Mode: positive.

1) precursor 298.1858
> 89.060 ... 58 <C4H9O2+>
> 103.039 ... 100 <C4H7O3+ (C8H21NO4 lost)>
> 129.066 ... 46
> 130.050 ... 36
> 131.070 ... 34 <C6H11O3+ (C6H17NO4 lost)>
> 133.086 ... 61 <C6H13O3+ (C6H15NO4 lost)>
> 135.044 ... 46 <C8H7O2+ (C4H21NO5 lost)>
> 136.062 ... 79
> 207.123 ... 56 <C9H19O5+ (C3H9NO2 lost)>
> 253.128 ... 95 <C10H21O7+ (C2H7N lost)>
Interpretation: Ion formula C12H28NO7+; adduct and structure open. Estimated probability 1.00. Eluted at 63 s.

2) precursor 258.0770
> 83.049 ... 8 <C5H7O+ (C4H10NNaO3S lost)>
> 84.081 ... 12 <C5H10N+ (C4H7NaO4S lost)>
> 89.060 ... 7 <C4H9O2+ (C5H8NNaO2S lost)>
> 112.051 ... 9
> 130.086 ... 8 <C6H12NO2+ (C3H5NaO2S lost)>
> 152.032 ... 7 <C5H7NNaO3+ (C4H10OS lost)>
> 201.007 ... 5
> 211.181 ... 6
> 240.153 ... 5
> 258.077 ... 100 <precursor>
Interpretation: C9H17NNaO4S+; most likely C9H17NO4S as [M+Na]+. No structure assigned. Class: Carboxylic acids and derivatives. Another ion of the same compound would help confirm this. Estimated probability 0.93. Eluted at 63 s.

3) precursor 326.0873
> 85.029 ... 9 <C4H5O2+>
> 85.065 ... 5 <C5H9O+>
> 103.075 ... 11 <C5H11O2+>
> 132.044 ... 100 <C8H6NO+ (C6H10O7 lost)>
> 133.048 ... 3
> 141.018 ... 11 <C6H5O4+ (C8H11NO4 lost)>
> 150.055 ... 21 <C8H8NO2+ (C6H8O6 lost)>
Interpretation: Tentative composition C14H16NO8+. Class: Organooxygen compounds. Estimated probability 0.64. Eluted at 71 s.

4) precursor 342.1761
> 59.050 ... 10 <C3H7O+>
> 85.029 ... 4 <C4H5O2+>
> 85.065 ... 36 <C5H9O+>
> 103.039 ... 7 <C4H7O3+>
> 103.075 ... 100 <C5H11O2+>
> 132.044 ... 6
> 141.018 ... 48 <C6H5O4+>
> 159.029 ... 10 <C6H7O5+ (C7H21NO4 lost)>
> 166.086 ... 4 <C9H12NO2+ (C4H16O7 lost)>
> 243.086 ... 5 <C11H15O6+ (C2H13NO3 lost)>
Interpretation: C13H28NO9+; most likely C13H24O9 as [M+NH4]+. No structure assigned. Class: Organooxygen compounds. Estimated probability 0.98. Eluted at 73 s.

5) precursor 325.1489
> 59.050 ... 15 <C3H7O+>
> 85.029 ... 21 <C4H5O2+>
> 85.065 ... 49 <C5H9O+>
> 103.075 ... 100 <C5H11O2+>
> 141.018 ... 71 <C6H5O4+ (C7H20O5 lost)>
> 150.055 ... 32
> 163.087 ... 19
> 233.037 ... 18
> 261.031 ... 17
> 308.027 ... 29
Interpretation: C13H25O9+; most likely C13H24O9 as [M+H]+. No structure assigned. Estimated probability 0.96. Eluted at 79 s.

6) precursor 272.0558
> 105.034 ... 43 <C7H5O+ (C2H10NNaO4S lost)>
> 130.050 ... 8 <C5H8NO3+ (C4H7NaO2S lost)>
> 152.032 ... 15 <C5H7NNaO3+ (C4H8O2S lost)>
> 186.020 ... 20 <C5H9NNaO3S+ (C4H6O2 lost)>
> 209.096 ... 19
> 215.060 ... 8
> 235.131 ... 11
> 253.157 ... 11
> 255.102 ... 12
> 272.056 ... 100 <precursor>
Interpretation: C9H15NNaO5S+; most likely C9H15NO5S as [M+Na]+. No structure assigned. Class: Carboxylic acids and derivatives. Another ion of the same compound would help confirm this. Estimated probability 0.91. Eluted at 85 s.

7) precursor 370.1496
> 85.029 ... 5 <C4H5O2+>
> 121.065 ... 67 <C8H9O+>
> 138.091 ... 45 <C8H12NO+>
> 141.018 ... 7 <C6H5O4+>
> 194.118 ... 100 <C11H16NO2+ (C6H8O6 lost)>
> 195.121 ... 4
Interpretation: Ion formula C17H24NO8+; adduct and structure open. Class: Organooxygen compounds. Estimated probability 0.99. Eluted at 86 s.

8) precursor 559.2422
> 84.045 ... 11 <C4H6NO+>
> 120.081 ... 87 <C8H10N+>
> 130.050 ... 13 <C5H8NO3+>
> 166.086 ... 100 <C9H12NO2+>
> 167.090 ... 3
> 174.055 ... 5 <C10H8NO2+>
> 186.091 ... 7 <C12H12NO+>
> 232.097 ... 8 <C13H14NO3+>
> 278.102 ... 10 <C15H17FNOS+>
> 295.128 ... 56 <C15H20FN2OS+>
Interpretation: Ion C33H36FN2O3S+; neutral C33H35FN2O3S, RDBE 17; structure open. Eluted at 95 s.

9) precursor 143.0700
> 69.070 ... 100 <C5H9+ (C2H2O3 lost)>
> 73.065 ... 29 <C4H9O+ (C3H2O2 lost)>
> 79.018 ... 10 <C5H3O+ (C2H8O2 lost)>
> 79.054 ... 11 <C6H7+ (CH2O2 + H2O lost)>
> 84.960 ... 7
> 88.023 ... 7
> 97.065 ... 34 <C6H9O+ (CH2O2 lost)>
> 115.075 ... 8 <C6H11O2+ (CO lost)>
> 125.060 ... 7 <C7H9O2+ (H2O lost)>
> 143.070 ... 17 <precursor>
Interpretation: Ion formula C7H11O3+; adduct and structure open. Estimated probability 1.00. Eluted at 101 s.

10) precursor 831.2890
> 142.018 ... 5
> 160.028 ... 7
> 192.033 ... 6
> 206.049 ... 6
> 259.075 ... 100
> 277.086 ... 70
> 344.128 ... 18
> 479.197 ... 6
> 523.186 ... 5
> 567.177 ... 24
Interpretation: No annotation. Eluted at 102 s.

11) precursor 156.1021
> 67.055 ... 26 <C5H7+ (C3H7NO2 lost)>
> 81.070 ... 6 <C6H9+ (C2H5NO2 lost)>
> 86.097 ... 9
> 93.070 ... 9 <C7H9+ (CH5NO2 lost)>
> 95.086 ... 29 <C7H11+ (CH3NO2 lost)>
> 109.065 ... 5
> 111.081 ... 9 <C7H11O+ (CH3NO lost)>
> 139.075 ... 100 <C8H11O2+ (NH3 lost)>
> 140.079 ... 5
> 156.102 ... 16 <precursor>
Interpretation: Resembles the [M+H-H2O]+ spectrum of a known compound (CC1CCC(CN)(CC(=O)O)C1, m/z 154.1226); the precursor differs by +O -CH2. That gives C8H14NO2+. Treat the relationship as a lead only. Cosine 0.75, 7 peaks. Eluted at 110 s.

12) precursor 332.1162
> 105.070 ... 49 <C8H9+>
> 119.086 ... 60 <C9H11+>
> 147.081 ... 93 <C10H11O+ (C4H11NO5S lost)>
> 149.096 ... 31 <C10H13O+ (C4H9NO5S lost)>
> 151.076 ... 24 <C9H11O2+ (C5H11NO4S lost)>
> 165.091 ... 100 <C10H13O2+ (C4H9NO4S lost)>
> 175.075 ... 25 <C11H11O2+ (C3H11NO4S lost)>
> 193.086 ... 55 <C11H13O3+ (C3H9NO3S lost)>
> 211.097 ... 20 <C11H15O4+ (C3H7NO2S lost)>
> 332.116 ... 55 <precursor>
Interpretation: C14H22NO6S+; most likely C14H21NO6S as [M+H]+. No structure assigned. Class: Carboxylic acids and derivatives. Estimated probability 0.83. Eluted at 112 s.

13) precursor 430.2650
> 87.044 ... 21 <C4H7O2+>
> 89.060 ... 63 <C4H9O2+>
> 103.039 ... 100 <C4H7O3+>
> 131.070 ... 12 <C6H11O3+>
> 133.086 ... 56 <C6H13O3+>
> 147.065 ... 15 <C6H11O4+>
> 177.112 ... 20 <C8H17O4+>
> 191.091 ... 11 <C8H15O5+>
> 385.207 ... 38 <C16H33O10+ (C2H7N lost)>
> 430.265 ... 12 <precursor>
Interpretation: C18H40NO10+; most likely C18H36O10 as [M+NH4]+. No structure assigned. Estimated probability 0.92. Eluted at 121 s.
Ranked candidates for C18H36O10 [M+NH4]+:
- CCOC(=O)COCCOCCOCCOCCOCCOCCOCCO, p=0.35
- COC(=O)CCOCCOCCOCCOCCOCCOCCOCCO, p=0.13
- not listed, p=0.52

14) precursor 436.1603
> 85.029 ... 10 <C4H5O2+>
> 146.060 ... 11 <C9H8NO+>
> 242.118 ... 10 <C15H16NO2+ (C6H10O7 lost)>
> 258.112 ... 30 <C15H16NO3+ (C6H10O6 lost)>
> 260.128 ... 65 <C15H18NO3+ (C6H8O6 lost)>
> 268.097 ... 13 <C16H14NO3+ (C5H12O6 lost)>
> 286.107 ... 98 <C16H16NO4+ (C5H10O5 lost)>
> 304.118 ... 100 <C16H18NO5+ (C5H8O4 lost)>
> 418.150 ... 12 <C21H24NO8+ (H2O lost)>
> 436.161 ... 17 <precursor>
Interpretation: Ion formula C21H26NO9+; adduct and structure open. Estimated probability 0.94. Eluted at 121 s.

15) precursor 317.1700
> 84.045 ... 46 <C4H6NO+>
> 85.029 ... 100 <C4H5O2+>
> 97.101 ... 90 <C7H13+>
> 125.096 ... 30 <C8H13O+ (C6H12N2O5 lost)>
> 129.066 ... 56 <C5H9N2O2+ (C9H16O4 lost)>
> 130.050 ... 61 <C5H8NO3+ (C9H17NO3 lost)>
> 143.107 ... 39 <C8H15O2+ (C6H10N2O4 lost)>
> 147.076 ... 42 <C5H11N2O3+ (C9H14O3 lost)>
> 170.118 ... 72 <C9H16NO2+ (C5H9NO4 lost)>
> 253.155 ... 33 <C13H21N2O3+ (CH2O2 + H2O lost)>
Interpretation: C14H25N2O6+; most likely C14H24N2O6 as [M+H]+. No structure assigned. Class: Carboxylic acids and derivatives. Estimated probability 0.99. Eluted at 121 s.

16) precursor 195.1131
> 105.034 ... 22 <C7H5O+ (C3H10N2O lost)>
> 106.037 ... 4
> 121.029 ... 4 <C7H5O2+ (C3H10N2 lost)>
> 123.092 ... 23 <C7H11N2+ (C3H4O2 lost)>
> 149.107 ... 100 <C9H13N2+ (CH2O2 lost)>
> 153.055 ... 4
> 177.055 ... 4
> 177.102 ... 53 <C10H13N2O+ (H2O lost)>
> 195.113 ... 76 <precursor>
Interpretation: Ion formula C10H15N2O2+; adduct and structure open. Estimated probability 0.99. Eluted at 122 s.
Ranked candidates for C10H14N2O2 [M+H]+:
- 3-ethyl-4-(1H-imidazol-5-ylmethyl)oxolan-2-one, CCC1C(=O)OCC1Cc1cnc[nH]1, p=0.11
- Laccarin, CC(O)=C1C(O)=NC2C1=NCCC2C, p=0.07
- 3-(4,5,6,7-tetrahydro-1H-benzimidazol-2-yl)propanoic acid, O=C(O)CCc1nc2c([nH]1)CCCC2, p=0.04
- not listed, p=0.78

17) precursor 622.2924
> 87.044 ... 25 <C4H7O2+>
> 89.060 ... 70 <C4H9O2+>
> 103.039 ... 100 <C4H7O3+>
> 131.070 ... 13 <C6H11O3+>
> 133.086 ... 55 <C6H13O3+>
> 147.065 ... 12 <C6H11O4+>
> 156.012 ... 7
> 175.097 ... 7 <C8H15O4+>
> 177.112 ... 15 <C8H17O4+>
> 429.234 ... 22 <C18H37O11+ (C6H11NO6 lost)>
Interpretation: C24H48NO17+; most likely C24H44O17 as [M+NH4]+. No structure assigned. Class: Organooxygen compounds. Estimated probability 0.97. Eluted at 124 s.
Ranked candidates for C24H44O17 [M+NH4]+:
- O=C(COCCOCCOCCOCCOCCOCCOCCOCCO)OC1OC(C(=O)O)C(O)C(O)C1O (in silico), p=0.14
- not listed, p=0.86

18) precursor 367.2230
> 100.076 ... 100 <C5H10NO+>
> 169.134 ... 54 <C9H17N2O+ (C10H14O4 lost)>
> 268.154 ... 3
> 367.223 ... 41 <precursor>
Interpretation: Tentative composition C19H31N2O5+. Another ion of the same compound would help confirm this. Estimated probability 0.62. Eluted at 127 s.

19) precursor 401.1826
> 121.101 ... 19 <C9H13+>
> 123.080 ... 23 <C8H11O+>
> 141.018 ... 22 <C6H5O4+>
> 147.117 ... 26 <C11H15+>
> 149.096 ... 100 <C10H13O+>
> 161.133 ... 22 <C12H17+>
> 189.127 ... 61 <C13H17O+>
> 207.138 ... 81 <C13H19O2+ (C6H10O7 lost)>
> 225.113 ... 26 <C12H17O4+ (C7H12O5 lost)>
> 225.148 ... 81 <C13H21O3+ (C6H8O6 lost)>
Interpretation: C19H29O9+; most likely C19H28O9 as [M+H]+. No structure assigned. Estimated probability 0.95. Eluted at 135 s.

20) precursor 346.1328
> 91.054 ... 26 <C7H7+>
> 119.086 ... 34 <C9H11+>
> 133.101 ... 89 <C10H13+>
> 151.112 ... 29 <C10H15O+ (C5H9NO5S lost)>
> 161.096 ... 77 <C11H13O+ (C4H11NO5S lost)>
> 169.086 ... 36 <C9H13O3+ (C6H11NO3S lost)>
> 179.107 ... 100 <C11H15O2+ (C4H9NO4S lost)>
> 189.091 ... 29 <C12H13O2+ (C3H11NO4S lost)>
> 207.102 ... 62 <C12H15O3+ (C3H9NO3S lost)>
> 346.132 ... 35 <precursor>
Interpretation: Ion formula C15H24NO6S+; adduct and structure open. Estimated probability 0.99. Eluted at 135 s.

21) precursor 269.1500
> 84.045 ... 31 <C4H6NO+ (C9H15NO3 lost)>
> 95.086 ... 56 <C7H11+ (C6H10N2O4 lost)>
> 123.080 ... 89 <C8H11O+ (C5H10N2O3 lost)>
> 129.066 ... 42 <C5H9N2O2+ (C8H12O2 lost)>
> 130.050 ... 100 <C5H8NO3+ (C8H13NO lost)>
> 140.107 ... 19 <C8H14NO+ (C5H7NO3 lost)>
> 147.076 ... 56 <C5H11N2O3+ (C8H10O lost)>
> 151.075 ... 33
> 187.112 ... 19
> 247.026 ... 27
Interpretation: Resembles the [M+H]+ spectrum of FA 10:2 amide of glutamine (m/z 297.1809); the precursor differs by -C2H4. Ion C13H21N2O4+, neutral C13H20N2O4. Treat the relationship as a lead only. Eluted at 137 s.

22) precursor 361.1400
> 137.060 ... 19 <C8H9O2+>
> 169.086 ... 57 <C9H13O3+ (C9H8N2O3 lost)>
> 201.123 ... 24
> 227.118 ... 16 <C14H15N2O+ (C4H6O5 lost)>
> 255.113 ... 44 <C15H15N2O2+ (C3H6O4 lost)>
> 273.123 ... 100 <C15H17N2O3+ (C3H4O3 lost)>
> 283.108 ... 42 <C16H15N2O3+ (C2H6O3 lost)>
> 301.118 ... 54 <C16H17N2O4+ (C2H4O2 lost)>
> 333.145 ... 20 <C17H21N2O5+ (CO lost)>
> 361.140 ... 41 <precursor>
Interpretation: C18H21N2O6+; most likely C18H20N2O6 as [M+H]+. No structure assigned. Estimated probability 0.92. Eluted at 142 s.
Ranked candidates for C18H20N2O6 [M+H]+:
- CC1=C(CCC(=O)O)C(=Cc2[nH]c(C=O)c(C)c2CCC(=O)O)NC1=O (in silico), p=0.09
- Cc1c(-c2[nH]c(C=O)c(CCC(=O)O)c2C)[nH]c(C=O)c1CCC(=O)O (in silico), p=0.03
- Cc1c(C=O)[nH]c(-c2[nH]c(C=O)c(C)c2CCC(=O)O)c1CCC(=O)O (in silico), p=0.03
- not listed, p=0.85

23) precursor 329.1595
> 81.070 ... 24 <C6H9+>
> 85.029 ... 100 <C4H5O2+>
> 105.070 ... 27 <C8H9+>
> 107.086 ... 43 <C8H11+>
> 109.101 ... 26 <C8H13+>
> 121.101 ... 25 <C9H13+>
> 133.101 ... 59 <C10H13+ (C6H12O7 lost)>
> 139.112 ... 28 <C9H15O+ (C7H10O6 lost)>
> 149.096 ... 25 <C10H13O+ (C6H12O6 lost)>
> 167.107 ... 60 <C10H15O2+ (C6H10O5 lost)>
Interpretation: Ion formula C16H25O7+; adduct and structure open. Estimated probability 0.98. Eluted at 148 s.

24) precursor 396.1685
> 61.011 ... 6 <C2H5S+>
> 83.086 ... 4 <C6H11+>
> 85.029 ... 6 <C4H5O2+>
> 97.101 ... 18 <C7H13+>
> 115.058 ... 5 <C6H11S+>
> 125.096 ... 36 <C8H13O+>
> 143.107 ... 14 <C8H15O2+>
> 203.110 ... 100 <C10H19O2S+ (C6H11NO6 lost)>
> 204.114 ... 4
> 220.137 ... 29 <C10H22NO2S+ (C6H8O6 lost)>
Interpretation: Tentative composition C16H30NO8S+. Estimated probability 0.78. Eluted at 153 s.

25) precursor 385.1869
> 107.086 ... 10 <C8H11+>
> 121.101 ... 6 <C9H13+>
> 133.101 ... 100 <C10H13+>
> 135.080 ... 5 <C9H11O+>
> 137.096 ... 42 <C9H13O+>
> 149.133 ... 10 <C11H17+>
> 173.133 ... 8 <C13H17+>
> 191.143 ... 43 <C13H19O+ (C6H10O7 lost)>
> 209.115 ... 45
> 263.128 ... 7 <C15H19O4+ (C4H10O4 lost)>
Interpretation: C19H29O8+; most likely C19H28O8 as [M+H]+. No structure assigned. Class: Fatty Acyls. Estimated probability 0.91. Eluted at 157 s.
Ranked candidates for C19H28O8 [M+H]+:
- CC1=CC(=O)CC(C)(C)C1C=CC(C)OC1OC(C(=O)O)C(O)C(O)C1O (in silico), p=0.13
- not listed, p=0.87

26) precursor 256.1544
> 76.040 ... 54 <C2H6NO2+ (C11H16O2 lost)>
> 95.086 ... 80 <C7H11+ (C6H11NO4 lost)>
> 105.034 ... 50 <C7H5O+ (C6H17NO3 lost)>
> 121.101 ... 92 <C9H13+ (C4H9NO4 lost)>
> 145.101 ... 71 <C11H13+ (C2H9NO4 lost)>
> 163.112 ... 100 <C11H15O+ (C2H7NO3 lost)>
> 181.122 ... 48 <C11H17O2+ (C2H5NO2 lost)>
> 209.096 ... 53
> 220.170 ... 47
> 238.180 ... 76
Interpretation: Ion formula C13H22NO4+; adduct and structure open. Class: Carboxylic acids and derivatives. Estimated probability 1.00. Eluted at 161 s.

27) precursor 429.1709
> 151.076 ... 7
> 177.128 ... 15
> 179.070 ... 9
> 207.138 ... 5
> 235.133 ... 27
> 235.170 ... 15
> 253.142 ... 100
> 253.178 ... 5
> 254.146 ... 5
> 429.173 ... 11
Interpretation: No annotation. Eluted at 168 s.

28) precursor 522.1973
> 85.029 ... 3
> 107.049 ... 4
> 133.065 ... 30 <C9H9O+>
> 137.060 ... 100 <C8H9O2+>
> 179.071 ... 7 <C10H11O3+>
> 261.091 ... 4 <C18H13O2+>
> 293.117 ... 8 <C19H17O3+>
> 311.128 ... 29 <C19H19O4+>
> 329.139 ... 42 <C19H21O5+ (C6H11NO6 lost)>
Interpretation: C25H32NO11+; most likely C25H28O11 as [M+NH4]+. No structure assigned. Class: Lignan glycosides. Estimated probability 0.99. Eluted at 177 s.

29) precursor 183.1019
> 67.055 ... 27 <C5H7+ (C5H8O3 lost)>
> 81.070 ... 26 <C6H9+ (C4H6O3 lost)>
> 95.086 ... 26 <C7H11+ (C3H4O3 lost)>
> 109.101 ... 100 <C8H13+ (C2H2O3 lost)>
> 119.086 ... 42 <C9H11+ (CH2O2 + H2O lost)>
> 125.060 ... 25
> 137.096 ... 97 <C9H13O+ (CH2O2 lost)>
> 147.081 ... 16 <C10H11O+ (2 H2O lost)>
> 165.091 ... 40 <C10H13O2+ (H2O lost)>
> 183.102 ... 16 <precursor>
Interpretation: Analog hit: Terrein | CCCC1CC(=O)C(=O)C1=O | [M+H]+ | delta +28.0313 | +C2H4. That gives C10H14O3 ([M+H]+). The formula is firmer than the structure. Eluted at 177 s.

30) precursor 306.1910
> 67.055 ... 21 <C5H7+>
> 147.117 ... 40 <C11H15+ (C3H13NO6 lost)>
> 165.128 ... 38 <C11H17O+ (C3H11NO5 lost)>
> 183.138 ... 100 <C11H19O2+ (C3H9NO4 lost)>
> 207.138 ... 25 <C13H19O2+ (CH9NO4 lost)>
> 211.133 ... 26 <C12H19O3+ (C2H9NO3 lost)>
> 225.149 ... 81 <C13H21O3+ (CH7NO3 lost)>
> 229.144 ... 36 <C12H21O4+ (C2H7NO2 lost)>
> 243.159 ... 55 <C13H23O4+ (CH5NO2 lost)>
> 253.144 ... 29 <C14H21O4+ (2 H2O + NH3 lost)>
Interpretation: C14H28NO6+; most likely C14H24O6 as [M+NH4]+. No structure assigned. Estimated probability 0.99. Eluted at 180 s.

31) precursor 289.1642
> 67.055 ... 33 <C5H7+>
> 81.070 ... 28 <C6H9+>
> 85.029 ... 100 <C4H5O2+>
> 101.060 ... 21 <C5H9O2+ (C9H16O4 lost)>
> 109.101 ... 32 <C8H13+ (C6H12O6 lost)>
> 147.117 ... 46 <C11H15+ (C3H10O6 lost)>
> 165.128 ... 36 <C11H17O+ (C3H8O5 lost)>
> 183.138 ... 83 <C11H19O2+ (C3H6O4 lost)>
> 225.149 ... 35 <C13H21O3+ (CH2O2 + H2O lost)>
> 229.144 ... 29 <C12H21O4+ (C2H4O2 lost)>
Interpretation: C14H25O6+; most likely C14H24O6 as [M+H]+. No structure assigned. Estimated probability 0.89. Eluted at 181 s.

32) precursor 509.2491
> 123.055 ... 11 <C6H7N2O+>
> 146.060 ... 41 <C9H8NO+>
> 298.180 ... 14 <C19H24NO2+>
> 314.175 ... 7 <C19H24NO3+ (C6H13NO6 lost)>
> 316.191 ... 100 <C19H26NO3+ (C6H11NO6 lost)>
> 324.159 ... 11
> 342.171 ... 27 <C20H24NO4+ (C5H13NO5 lost)>
> 360.181 ... 46 <C20H26NO5+ (C5H11NO4 lost)>
> 448.234 ... 7 <C24H34NO7+ (CH3NO2 lost)>
> 492.224 ... 9 <C25H34NO9+ (NH3 lost)>
Interpretation: C25H37N2O9+; most likely C25H33NO9 as [M+NH4]+. No structure assigned. Estimated probability 0.92. Eluted at 186 s.

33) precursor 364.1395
> 85.029 ... 26 <C4H5O2+>
> 113.023 ... 14 <C5H5O3+>
> 121.065 ... 100 <C8H9O+>
> 131.034 ... 14 <C5H7O4+>
> 141.018 ... 22 <C6H5O4+>
> 188.107 ... 75 <C12H14NO+ (C6H8O6 lost)>
> 200.107 ... 20 <C13H14NO+ (C5H8O6 lost)>
> 230.118 ... 18 <C14H16NO2+ (C4H6O5 lost)>
> 328.118 ... 22 <C18H18NO5+ (2 H2O lost)>
> 346.129 ... 13 <C18H20NO6+ (H2O lost)>
Interpretation: C18H22NO7+; most likely C18H21NO7 as [M+H]+. No structure assigned. Class: Organooxygen compounds. Estimated probability 0.99. Eluted at 186 s.

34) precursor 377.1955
> 137.060 ... 59 <C8H9O2+>
> 151.075 ... 100 <C9H11O2+>
> 163.075 ... 17 <C10H11O2+>
> 165.091 ... 28 <C10H13O2+>
> 177.091 ... 34 <C11H13O2+>
> 189.091 ... 63 <C12H13O2+ (C9H16O4 lost)>
> 191.107 ... 18 <C12H15O2+ (C9H14O4 lost)>
> 203.107 ... 82 <C13H15O2+ (C8H14O4 lost)>
> 245.048 ... 15
> 341.175 ... 72 <C21H25O4+ (2 H2O lost)>
Interpretation: Ion formula C21H29O6+; adduct and structure open. Class: Dibenzylbutane lignans. Estimated probability 1.00. Eluted at 189 s.

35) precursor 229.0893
> 93.070 ... 38 <C7H9+ (C4H8O3S lost)>
> 107.086 ... 20 <C8H11+ (C3H6O3S lost)>
> 117.070 ... 100 <C9H9+ (C2H8O3S lost)>
> 121.065 ... 21 <C8H9O+ (C3H8O2S lost)>
> 135.080 ... 91 <C9H11O+ (C2H6O2S lost)>
> 163.076 ... 70 <C10H11O2+ (CH6OS lost)>
> 169.068 ... 36 <C9H13OS+ (C2H4O2 lost)>
> 181.086 ... 28 <C10H13O3+ (CH4S lost)>
> 183.084 ... 44 <C10H15OS+ (CH2O2 lost)>
> 211.079 ... 88 <C11H15O2S+ (H2O lost)>
Interpretation: Ion formula C11H17O3S+; adduct and structure open. Estimated probability 1.00. Eluted at 192 s.

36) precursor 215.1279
> 67.055 ... 12 <C5H7+ (C6H12O4 lost)>
> 91.054 ... 21 <C7H7+ (C4H12O4 lost)>
> 107.086 ... 12 <C8H11+ (C3H8O4 lost)>
> 109.101 ... 38 <C8H13+ (C3H6O4 lost)>
> 127.039 ... 11
> 133.101 ... 99 <C10H13+ (CH6O4 lost)>
> 151.112 ... 100 <C10H15O+ (CH2O2 + H2O lost)>
> 161.096 ... 30 <C11H13O+ (3 H2O lost)>
> 179.107 ... 43 <C11H15O2+ (2 H2O lost)>
> 215.128 ... 46 <precursor>
Interpretation: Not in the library, but it fragments like Dodecanedioic acid (O=C(O)CCCCCCCCCCC(=O)O) offset by -16.0313 = -CH4. Formula C11H18O4, [M+H]+. The link is tentative. Eluted at 194 s.

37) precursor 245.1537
> 95.086 ... 37 <C7H11+ (C9H10O2 lost)>
> 109.101 ... 41 <C8H13+ (C8H8O2 lost)>
> 117.070 ... 39 <C9H9+ (C7H12O2 lost)>
> 129.070 ... 41 <C10H9+ (C6H12O2 lost)>
> 133.101 ... 39 <C10H13+ (C6H8O2 lost)>
> 143.086 ... 45 <C11H11+ (C5H10O2 lost)>
> 145.101 ... 36 <C11H13+ (C5H8O2 lost)>
> 170.060 ... 48
> 185.133 ... 100 <C14H17+ (C2H4O2 lost)>
> 245.154 ... 66 <precursor>
Interpretation: Ion formula C16H21O2+; adduct and structure open. Estimated probability 1.00. Eluted at 195 s.

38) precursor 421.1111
> 123.055 ... 11
> 168.138 ... 5
> 171.006 ... 8
> 245.078 ... 100 <C12H14NaO4+ (C6H8O6 lost)>
> 246.082 ... 5
> 246.115 ... 6
> 299.139 ... 21
> 300.142 ... 7
> 421.111 ... 9 <precursor>
Interpretation: Ion formula C18H22NaO10+; adduct and structure open. Another ion of the same compound would help confirm this. Estimated probability 0.91. Eluted at 197 s.

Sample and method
Species: Homo sapiens
Mass spectrometer: Q Exactive
Study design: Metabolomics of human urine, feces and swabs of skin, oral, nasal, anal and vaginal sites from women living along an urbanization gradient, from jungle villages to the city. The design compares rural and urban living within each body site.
Extract: methanol
Method: C18 positive ESI, Q Exactive
Clinical group: healthy
Material: urine
Study: Amerindians UrbanizationGradient
Repository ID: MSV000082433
